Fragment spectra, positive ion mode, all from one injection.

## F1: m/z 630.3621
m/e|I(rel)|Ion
630.3615|24|C31H48N7O7+ precursor
613.3350|8|C31H45N6O7+ (loss of NH3)
515.2969|14|C26H39N6O5+
368.2279|11|C17H30N5O4+
351.2010|8|
325.2221|5|
263.1387|5|C14H19N2O3+
255.1447|7|
238.1181|10|C11H16N3O3+
212.1392|12|C10H18N3O2+
210.1232|6|C10H16N3O2+
183.1488|4|C10H19N2O+
120.0808|15|C8H10N+
116.0706|16|C5H10NO2+
115.0866|26|C5H11N2O+
113.0708|8|C5H9N2O+
86.0964|19|C5H12N+
70.0652|100|C4H8N+
Annotation: C31H48N7O7+; most likely C31H47N7O7 as [M+H]+. No structure assigned. Observed at 264 s.

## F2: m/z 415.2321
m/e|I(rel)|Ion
415.2330|20|C22H31N4O4+ precursor
398.2068|20|C22H28N3O4+ (loss of NH3)
336.1967|10|
284.1973|6|C14H26N3O3+
284.1392|7|C16H18N3O2+
231.1700|14|C11H23N2O3+
229.1545|39|C11H21N2O3+
185.1285|17|C9H17N2O2+
170.0600|50|C11H8NO+
159.0917|35|C10H11N2+
157.1335|17|C8H17N2O+
132.0807|15|C9H10N+
130.0652|16|C9H8N+
98.0963|7|C6H12N+
86.0964|42|C5H12N+
83.0491|11|C5H7O+
72.0808|44|C4H10N+
70.0652|100|C4H8N+
Annotation: C22H31N4O4+; most likely C22H30N4O4 as [M+H]+. No structure assigned. Observed at 267 s.
Ranked candidates for C22H30N4O4 [M+H]+: CCC(C)C(NC(=O)C1CCCN1C(=O)C(N)Cc1c[nH]c2ccccc12)C(=O)O, p=0.49; CC(C)CC(NC(=O)C1CCCN1C(=O)C(N)Cc1c[nH]c2ccccc12)C(=O)O, p=0.05; something else, p=0.46

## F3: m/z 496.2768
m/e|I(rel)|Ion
468.3582|4|
450.2698|10|C22H36N5O5+ (loss of CH2O2)
272.1608|18|C12H22N3O4+
229.1544|11|C11H21N2O3+
226.1544|5|C11H20N3O2+
225.1226|6|C11H17N2O3+
215.1394|24|C10H19N2O3+
197.1274|3|
183.1495|3|
169.1337|6|C9H17N2O+
155.0816|15|C7H11N2O2+
127.0867|17|C6H11N2O+
112.0865|3|
91.0675|4|
86.0964|17|C5H12N+
84.0443|4|
72.0807|4|
70.0651|100|C4H8N+
Annotation: C23H38N5O7+; most likely C23H37N5O7 as [M+H]+. No structure assigned. Likely class: Polypeptides. Observed at 268 s.

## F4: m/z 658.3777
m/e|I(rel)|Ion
658.3826|5|C29H52N7O10+ precursor
569.3277|5|C26H45N6O8+ (loss of C3H7NO2)
541.3306|4|
456.2458|6|C20H34N5O7+
414.1978|4|
317.1815|4|
301.1138|4|
229.1184|7|
228.1338|6|C10H18N3O3+
201.1233|19|C9H17N2O3+
173.0555|4|
171.1130|5|C8H15N2O2+
143.1179|5|C7H15N2O+
127.0505|4|C5H7N2O2+
101.0709|15|C4H9N2O+
86.0964|100|C5H12N+
84.0443|11|C4H6NO+
70.0651|25|C4H8N+
Annotation: C29H52N7O10+; most likely C29H51N7O10 as [M+H]+. No structure assigned. Observed at 269 s.

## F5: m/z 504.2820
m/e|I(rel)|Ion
373.1855|7|C19H25N4O4+
318.1811|35|C17H24N3O3+
301.1550|31|C17H21N2O3+
187.0868|6|C11H11N2O+
170.0598|10|C11H8NO+
159.1116|17|
159.0917|100|C10H11N2+
144.0809|14|C10H10N+
132.0807|23|C9H10N+
130.0657|12|C9H8N+
114.0913|5|C6H12NO+
91.0609|4|
87.0554|5|C3H7N2O+
86.0964|23|C5H12N+
84.0806|4|C5H10N+
72.0807|18|C4H10N+
70.0651|19|C4H8N+
60.0446|7|C2H6NO+
Annotation: C25H38N5O6+; most likely C25H37N5O6 as [M+H]+. No structure assigned. Observed at 272 s.
Ranked candidates for C25H37N5O6 [M+H]+: CCC(C)C(NC(=O)C(Cc1c[nH]c2ccccc12)NC(=O)C(NC(=O)C(N)CO)C(C)C)C(=O)O (in silico), p=0.08; CC(C)CC(NC(=O)C(Cc1c[nH]c2ccccc12)NC(=O)C(NC(=O)C(N)CO)C(C)C)C(=O)O (in silico), p=0.04; something else, p=0.88

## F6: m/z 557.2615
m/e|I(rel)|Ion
378.1663|6|C18H24N3O6+
281.1492|26|C14H21N2O4+
279.0982|4|C13H15N2O5+
277.1177|13|C14H17N2O4+
263.1390|9|C14H19N2O3+
251.1022|5|C12H15N2O4+
249.1234|11|C13H17N2O3+
229.1547|4|C11H21N2O3+
201.1236|6|C9H17N2O3+
180.1018|29|C10H14NO2+
136.0757|6|C8H10NO+
120.0807|100|C8H10N+
102.0550|8|C4H8NO2+
86.0964|25|C5H12N+
84.0443|8|C4H6NO+
74.0600|10|C3H8NO+
72.0807|6|C4H10N+
70.0651|12|C4H8N+
Annotation: C28H37N4O8+; most likely C28H36N4O8 as [M+H]+. No structure assigned. Likely class: Polypeptides. Observed at 273 s.
Ranked candidates for C28H36N4O8 [M+H]+: COC(=O)C(Cc1ccccc1)NC(=O)C(NC(=O)C(CCC(=O)O)NC(=O)C(N)Cc1ccccc1)C(C)O (in silico), p=0.14; something else, p=0.86

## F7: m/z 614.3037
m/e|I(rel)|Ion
483.2081|13|C21H31N4O9+
354.1653|28|C16H24N3O6+
261.1438|9|C11H21N2O5+
259.0923|31|C10H15N2O6+
243.1337|31|C11H19N2O4+
241.0816|22|C10H13N2O5+
225.1232|18|C11H17N2O3+
215.1389|13|C10H19N2O3+
197.1281|46|C10H17N2O2+
132.1019|22|C6H14NO2+
130.0500|9|C5H8NO3+
129.0656|7|C5H9N2O2+
102.0549|81|C4H8NO2+
86.0963|85|C5H12N+
84.0443|100|C4H6NO+
72.0807|9|C4H10N+
70.0651|39|C4H8N+
56.0497|5|C3H6N+
Annotation: C27H44N5O11+; most likely C27H43N5O11 as [M+H]+. No structure assigned. Observed at 273 s.
Ranked candidates for C27H43N5O11 [M+H]+: CC(C)CC(NC(=O)C(CCC(=O)O)NC(=O)C(CCC(=O)O)NC(=O)C(CC(C)C)NC(=O)C1CCC(=O)N1)C(=O)O (in silico), p=0.11; CCC(C)C(NC(=O)C(CCC(=O)O)NC(=O)C(CCC(=O)O)NC(=O)C(NC(=O)C1CCC(=O)N1)C(C)CC)C(=O)O (in silico), p=0.05; something else, p=0.84

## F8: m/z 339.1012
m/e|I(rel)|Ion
339.1003|21|C15H19N2O5S+ precursor
293.0951|82|C14H17N2O3S+ (loss of CH2O2)
252.0685|3|
247.0893|24|C13H15N2OS+ (loss of C2H4O4)
206.0632|24|C11H12NOS+
172.0757|5|C11H10NO+
166.0862|34|C9H12NO2+
149.0598|2|
146.0271|19|C5H8NO2S+
131.0493|2|
128.0164|4|
120.0808|100|C8H10N+
103.0543|2|
100.0215|75|C4H6NS+
88.0393|3|
85.0104|2|
58.9952|13|C2H3S+
58.0653|2|
Annotation: C15H19N2O5S+; most likely C15H18N2O5S as [M+H]+. No structure assigned. Likely class: Carboxylic acids and derivatives. Observed at 274 s.
Ranked candidates for C15H18N2O5S [M+H]+: CC1(C(=O)O)NC(C(=O)NC(Cc2ccccc2)C(=O)O)CS1 (in silico), p=0.18; CC1(C(=O)NC(Cc2ccccc2)C(=O)O)NC(C(=O)O)CS1 (in silico), p=0.03; something else, p=0.79

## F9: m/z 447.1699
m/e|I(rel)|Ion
243.0801|3|
215.0839|4|
205.0970|51|C11H13N2O2+
188.0705|100|C11H10NO2+
187.0856|3|
170.0598|4|
167.0814|32|C8H11N2O2+
159.0916|27|C10H11N2+
146.0600|49|C9H8NO+
144.0809|9|C10H10N+
132.0807|10|C9H10N+
130.0652|5|C9H8N+
122.0600|6|C7H8NO+
118.0651|13|C8H8N+
104.0528|7|C4H10NS+
84.0444|9|C4H6NO+
61.0108|8|C2H5S+
56.0497|19|C3H6N+
Annotation: C21H27N4O5S+; most likely C21H26N4O5S as [M+H]+. No structure assigned. Observed at 275 s.
Ranked candidates for C21H26N4O5S [M+H]+: CSCCC(NC(=O)C1CCC(=O)N1)C(=O)NC(Cc1c[nH]c2ccccc12)C(=O)O (in silico), p=0.22; something else, p=0.78

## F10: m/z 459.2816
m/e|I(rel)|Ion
314.1712|9|C14H24N3O5+
259.2014|21|C13H27N2O3+
259.1762|2|
245.1857|3|
215.1382|4|
215.1024|2|
201.0871|24|C8H13N2O4+
187.1442|3|
173.0922|18|C7H13N2O3+
155.0810|4|
146.1176|12|C7H16NO2+
102.0549|20|C4H8NO2+
86.0964|100|C5H12N+
84.0443|7|C4H6NO+
72.0808|14|C4H10N+
70.0650|2|
69.0699|5|C5H9+
55.0544|2|
Annotation: C21H39N4O7+; most likely C21H38N4O7 as [M+H]+. No structure assigned. Observed at 275 s.

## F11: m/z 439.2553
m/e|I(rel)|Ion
322.1770|3|
215.1389|74|C10H19N2O3+
197.1283|4|C10H17N2O2+
169.1335|3|
86.0964|13|C5H12N+
84.0444|6|C4H6NO+
70.0651|100|C4H8N+
Annotation: C21H35N4O6+; most likely C21H34N4O6 as [M+H]+. No structure assigned. Observed at 276 s.
Ranked candidates for C21H34N4O6 [M+H]+: CCC(C)C(NC(=O)C1CCC(=O)N1)C(=O)N1CCCC1C(=O)NC(C(=O)O)C(C)C (in silico), p=0.07; CC(C)CC(NC(=O)C1CCC(=O)N1)C(=O)N1CCCC1C(=O)NC(C(=O)O)C(C)C (in silico), p=0.05; something else, p=0.88

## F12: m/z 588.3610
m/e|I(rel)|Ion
457.2654|20|C21H37N4O7+
429.2709|8|C20H37N4O6+
358.2697|6|C18H36N3O4+
344.1811|62|C15H26N3O6+
245.1857|10|C12H25N2O3+
231.0973|66|C9H15N2O5+
227.1750|14|C12H23N2O2+
203.1025|53|C8H15N2O4+
199.1802|10|C11H23N2O+
185.0917|7|C8H13N2O3+
168.0655|13|C8H10NO3+
140.0706|22|C7H10NO2+
102.0550|14|C4H8NO2+
101.0709|12|C4H9N2O+
86.0964|100|C5H12N+
84.0443|10|C4H6NO+
74.0600|25|C3H8NO+
56.0497|6|C3H6N+
Annotation: C27H50N5O9+; most likely C27H49N5O9 as [M+H]+. No structure assigned. Observed at 278 s.

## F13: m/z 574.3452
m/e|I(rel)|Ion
443.2499|16|C20H35N4O7+
374.2275|6|C17H32N3O6+
356.2166|5|C17H30N3O5+
330.1657|42|C14H24N3O6+
245.1853|10|C12H25N2O3+
243.1331|9|C11H19N2O4+
215.1391|11|C10H19N2O3+
201.1233|41|C9H17N2O3+
197.1279|6|C10H17N2O2+
173.1285|89|C8H17N2O2+
132.1018|13|C6H14NO2+
128.1071|6|C7H14NO+
102.0550|18|C4H8NO2+
87.0553|11|C3H7N2O+
86.0964|100|C5H12N+
84.0444|13|C4H6NO+
70.0652|5|C4H8N+
60.0445|13|C2H6NO+
Annotation: C26H48N5O9+; most likely C26H47N5O9 as [M+H]+. No structure assigned. Observed at 279 s.

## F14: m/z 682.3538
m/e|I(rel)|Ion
682.3520|100|C32H49N7NaO8+ precursor
583.2844|27|
566.2574|3|C27H37N5NaO7+
548.2488|5|
486.2309|15|
440.2267|27|
339.1619|10|
321.1528|5|
293.1583|22|
285.1194|3|
236.1364|3|
183.1121|2|C9H15N2O2+
120.0811|4|C8H10N+
110.0714|6|C5H8N3+
86.0963|5|C5H12N+
84.0441|2|C4H6NO+
72.0813|2|C4H10N+
70.0652|15|C4H8N+
Annotation: C32H49N7NaO8+; most likely C32H49N7O8 as [M+Na]+. No structure assigned. Observed at 279 s.

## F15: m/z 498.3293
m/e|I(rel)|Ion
498.3313|2|C24H44N5O6+ precursor
328.2217|4|C16H30N3O4+
284.1966|4|
239.1759|2|
225.1716|1|
215.1389|90|C10H19N2O3+
171.1129|7|C8H15N2O2+
169.1328|3|
155.0810|2|
143.1182|17|C7H15N2O+
141.1474|1|
140.1433|9|C9H18N+
104.0706|3|
86.0964|72|C5H12N+
84.0804|1|
70.0652|100|C4H8N+
58.0654|30|C3H8N+
57.0701|1|
Annotation: C24H44N5O6+; most likely C24H43N5O6 as [M+H]+. No structure assigned. Observed at 279 s.

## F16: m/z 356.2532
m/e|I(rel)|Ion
356.2536|6|C18H34N3O4+ precursor
243.1700|18|C12H23N2O3+
225.1228|3|
211.1441|4|C11H19N2O2+
197.1284|14|C10H17N2O2+
183.1493|4|
146.1178|3|
141.0665|1|
132.1019|36|C6H14NO2+
129.0657|2|
98.0601|1|
86.0964|100|C5H12N+
84.0444|18|C4H6NO+
70.0651|52|C4H8N+
69.0699|3|
Annotation: C18H34N3O4+; most likely C18H33N3O4 as [M+H]+. No structure assigned. Observed at 280 s.

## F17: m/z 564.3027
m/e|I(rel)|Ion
546.2947|2|
399.2235|6|C18H31N4O6+
371.2287|15|C17H31N4O5+
286.1395|34|C12H20N3O5+
279.1700|7|C15H23N2O3+
263.1388|3|
235.1079|4|
229.1179|5|C10H17N2O4+
201.1231|17|C9H17N2O3+
171.1127|19|C8H15N2O2+
166.0858|2|
143.1179|48|C7H15N2O+
120.0808|21|C8H10N+
86.0964|100|C5H12N+
75.0553|2|
72.0807|2|
70.0651|10|C4H8N+
69.0698|4|C5H9+
Annotation: C27H42N5O8+; most likely C27H41N5O8 as [M+H]+. No structure assigned. Observed at 283 s.

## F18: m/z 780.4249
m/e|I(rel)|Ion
456.2811|5|
438.2343|13|
343.1970|100|
326.1710|7|
325.1506|18|
297.1558|14|
246.1445|8|C10H20N3O4+
229.1182|7|C10H17N2O4+
213.0870|6|C9H13N2O4+
212.1050|16|
184.1080|5|C8H14N3O2+
169.0607|6|C7H9N2O3+
167.0816|8|C8H11N2O2+
166.0860|6|C9H12NO2+
129.1022|19|C6H13N2O+
86.0964|26|C5H12N+
72.0807|56|C4H10N+
70.0651|86|C4H8N+
Annotation: C35H58N9O11+; most likely C35H57N9O11 as [M+H]+. No structure assigned. Observed at 283 s.

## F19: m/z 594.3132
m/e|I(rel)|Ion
502.8814|2|
429.2338|13|C19H33N4O7+
401.2385|11|C18H33N4O6+
316.1497|67|C13H22N3O6+
279.1697|8|C15H23N2O3+
263.1377|3|
229.1179|19|C10H17N2O4+
201.1233|58|C9H17N2O3+
183.1122|5|C9H15N2O2+
173.1284|97|C8H17N2O2+
166.0862|8|C9H12NO2+
141.1026|3|
128.1067|5|C7H14NO+
120.0808|24|C8H10N+
87.0552|11|C3H7N2O+
86.0964|100|C5H12N+
70.0651|7|C4H8N+
60.0445|17|C2H6NO+
Annotation: C28H44N5O9+; most likely C28H43N5O9 as [M+H]+. No structure assigned. Observed at 284 s.

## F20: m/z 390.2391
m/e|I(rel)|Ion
390.2384|11|C21H32N3O4+ precursor
277.1542|29|C15H21N2O3+
231.1121|6|C13H15N2O2+
211.1441|8|C11H19N2O2+
197.1289|3|
186.0916|1|
183.1492|7|C10H19N2O+
180.1016|10|C10H14NO2+
166.0861|8|C9H12NO2+
132.1019|12|C6H14NO2+
120.0808|40|C8H10N+
98.0600|3|
91.0672|1|
86.0964|40|C5H12N+
84.0443|8|C4H6NO+
70.0651|100|C4H8N+
69.0699|2|
Annotation: C21H32N3O4+; most likely C21H31N3O4 as [M+H]+. No structure assigned. Observed at 286 s.
Ranked candidates for C21H31N3O4 [M+H]+: COC(=O)C(Cc1ccccc1)NC(=O)C1CCCN1C(=O)C(N)CC(C)C (in silico), p=0.20; something else, p=0.80

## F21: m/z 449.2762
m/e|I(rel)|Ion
439.4801|4|
318.1795|6|C17H24N3O3+
279.1692|30|C15H23N2O3+
229.0665|3|
171.1126|15|C8H15N2O2+
146.0109|4|
143.1181|22|C7H15N2O+
120.0807|100|C8H10N+
86.0963|88|C5H12N+
80.8686|4|
72.0808|5|C4H10N+
Annotation: C23H37N4O5+; most likely C23H36N4O5 as [M+H]+. No structure assigned. Observed at 288 s.

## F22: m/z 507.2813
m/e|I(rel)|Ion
507.2846|5|C25H39N4O7+ precursor
396.7270|4|
342.1978|5|C23H24N3+
279.1702|24|C15H23N2O3+
263.1036|5|C13H15N2O4+
229.1179|33|C10H17N2O4+
201.1235|38|C9H17N2O3+
183.1127|5|C9H15N2O2+
166.0863|5|C9H12NO2+
156.1024|8|C8H14NO2+
120.0807|42|C8H10N+
97.0905|4|
91.0611|5|
86.0964|100|C5H12N+
70.0653|13|C4H8N+
65.0738|4|
58.0656|5|C3H8N+
Annotation: C25H39N4O7+; most likely C25H38N4O7 as [M+H]+. No structure assigned. Observed at 288 s.

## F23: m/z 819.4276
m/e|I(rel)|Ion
557.2944|18|
539.2791|10|
529.2973|4|
452.2526|4|
444.2089|8|
357.1731|4|C10H25N6O8+
263.1379|20|
187.0712|6|C7H11N2O4+
173.1281|12|C8H17N2O2+
143.1178|9|C7H15N2O+
141.0660|8|C6H9N2O2+
120.0812|5|C8H10N+
112.1124|8|C7H14N+
91.0610|10|
86.0963|63|C5H12N+
84.0805|5|C5H10N+
70.0651|100|C4H8N+
60.0446|7|C2H6NO+
Annotation: C38H59N8O12+; most likely C38H58N8O12 as [M+H]+. No structure assigned. Observed at 289 s.

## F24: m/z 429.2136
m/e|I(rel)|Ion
298.1186|20|C16H16N3O3+
280.1083|7|C16H14N3O2+
270.1232|24|C15H16N3O2+
225.1018|12|C14H13N2O+
205.0970|8|C11H13N2O2+
188.0703|23|C11H10NO2+
187.0865|14|C11H11N2O+
170.0598|10|C11H8NO+
169.0758|10|C11H9N2+
159.0914|26|C10H11N2+
146.0602|7|C9H8NO+
132.1019|45|
132.0807|34|C9H10N+
130.0651|26|C9H8N+
125.0706|12|C6H9N2O+
86.0964|100|C5H12N+
84.0444|20|C4H6NO+
69.0699|6|C5H9+
Annotation: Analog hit: Neogen | CCC(C)C(N)C(=O)NC(CCC(=O)O)C(=O)NC(Cc1c[nH]c2ccccc12)C(=O)O | [M+H]+ | delta -18.0106 | -H2O. (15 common, 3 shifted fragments) Ion formula C22H29N4O5+. Treat the relationship as a lead only. Observed at 290 s.

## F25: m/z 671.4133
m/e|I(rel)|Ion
443.2635|8|
425.2736|9|
344.1963|12|C19H26N3O3+
326.2042|3|
247.1437|11|C14H19N2O2+
229.1543|40|C11H21N2O3+
219.1492|10|C13H19N2O+
197.1285|10|C10H17N2O2+
169.1333|15|C9H17N2O+
120.0807|25|C8H10N+
91.1019|3|
91.0673|6|
86.0963|13|C5H12N+
72.0809|16|C4H10N+
70.0651|100|C4H8N+
53.0048|2|
Annotation: C35H55N6O7+; most likely C35H54N6O7 as [M+H]+. No structure assigned. Observed at 295 s.

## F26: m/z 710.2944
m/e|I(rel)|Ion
710.2925|100|C32H45N7NaO8S+ precursor
597.2100|10|
551.2048|3|
411.1301|27|
365.1243|7|
351.2583|3|
309.1337|3|
280.0898|29|
263.0609|3|
262.0801|10|
234.0847|11|C9H13N3NaO3+
143.1193|3|
101.0708|5|C4H9N2O+
91.0676|5|
86.0966|6|C5H12N+
84.0443|3|C4H6NO+
72.0807|3|C4H10N+
70.0652|11|C4H8N+
Annotation: C32H45N7NaO8S+; most likely C32H45N7O8S as [M+Na]+. No structure assigned. Another ion of the same compound would help confirm this. Observed at 296 s.

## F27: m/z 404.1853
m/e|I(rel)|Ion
404.1850|50|C17H30N3O6S+ precursor
287.1059|100|C12H19N2O4S+
259.1111|52|C11H19N2O3S+
241.0996|12|C11H17N2O2S+
233.1123|15|C9H17N2O5+
172.0791|26|C8H14NOS+
144.0842|97|C7H14NS+
127.0576|22|C7H11S+
118.0863|18|C5H12NO2+
102.0370|14|C4H8NS+
101.0418|19|C5H9S+
88.0394|16|C3H6NO2+
88.0215|15|C3H6NS+
86.0963|24|C5H12N+
85.0108|18|C4H5S+
76.0214|15|C2H6NS+
72.0808|38|C4H10N+
69.0699|14|C5H9+
Annotation: C17H30N3O6S+; most likely C17H29N3O6S as [M+H]+. No structure assigned. Likely class: Carboxylic acids and derivatives. Observed at 298 s.

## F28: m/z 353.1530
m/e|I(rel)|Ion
353.1522|100|C17H25N2O4S+ precursor
268.0638|20|C12H14NO4S+ (loss of C5H11N)
250.1427|10|C14H20NO3+
222.0583|15|C11H12NO2S+
182.0806|15|C9H12NO3+
165.0540|14|C9H9O3+
144.0842|79|C7H14NS+
136.0758|51|C8H10NO+
127.0575|18|C7H11S+
102.0373|19|C4H8NS+
101.0418|12|C5H9S+
91.0606|11|
88.0215|18|C3H6NS+
86.0965|23|C5H12N+
85.0106|21|C4H5S+
76.0215|18|C2H6NS+
69.0699|36|C5H9+
61.0108|10|C2H5S+
Annotation: C17H25N2O4S+; most likely C17H24N2O4S as [M+H]+. No structure assigned. Observed at 302 s.
Ranked candidates for C17H24N2O4S [M+H]+: CC(C)CC1NC(C(=O)NC(Cc2ccc(O)cc2)C(=O)O)CS1 (in silico), p=0.09; CC(C)(C)C1NC(C(=O)NC(Cc2ccc(O)cc2)C(=O)O)CS1 (in silico), p=0.03; something else, p=0.88

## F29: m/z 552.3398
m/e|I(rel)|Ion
496.5729|1|
291.3531|1|
229.1544|85|C11H21N2O3+
215.1392|2|
197.1286|3|
183.1493|2|
91.8828|1|
86.0966|6|C5H12N+
85.9170|1|
84.0446|1|
72.0808|34|C4H10N+
70.0651|100|C4H8N+
55.0545|3|
Annotation: Composition C27H46N5O7+; not identified further. Observed at 307 s.

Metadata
Organism or sample type: Homo sapiens
Instrument: Q Exactive
Clinical group: cystic fibrosis
Treatment: before Trikafta
Dataset: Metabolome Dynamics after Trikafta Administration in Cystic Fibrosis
Tags: Cystic fibrosis, TRIKAFTA
Accession: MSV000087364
